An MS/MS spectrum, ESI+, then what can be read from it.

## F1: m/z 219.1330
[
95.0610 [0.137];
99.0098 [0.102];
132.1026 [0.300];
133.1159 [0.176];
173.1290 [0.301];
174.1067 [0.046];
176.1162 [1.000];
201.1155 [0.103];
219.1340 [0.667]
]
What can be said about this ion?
C9H19N2O4+; most likely C9H18N2O4 as [M+H]+. No structure assigned. Class: Carboxylic acids and derivatives. RT 47 s.
Chance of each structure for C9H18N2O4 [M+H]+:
- Serylleucine, CC(C)CC(NC(=O)C(N)CO)C(=O)O 19%
- something else 81%

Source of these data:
Organism: Homo sapiens
Mass spectrometer: maXis
Preparation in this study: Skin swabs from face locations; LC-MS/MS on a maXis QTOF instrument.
Sample: material: facial skin swab; treatment: Colgate facial cleanser; time: day 14, 0 hours after use
Project: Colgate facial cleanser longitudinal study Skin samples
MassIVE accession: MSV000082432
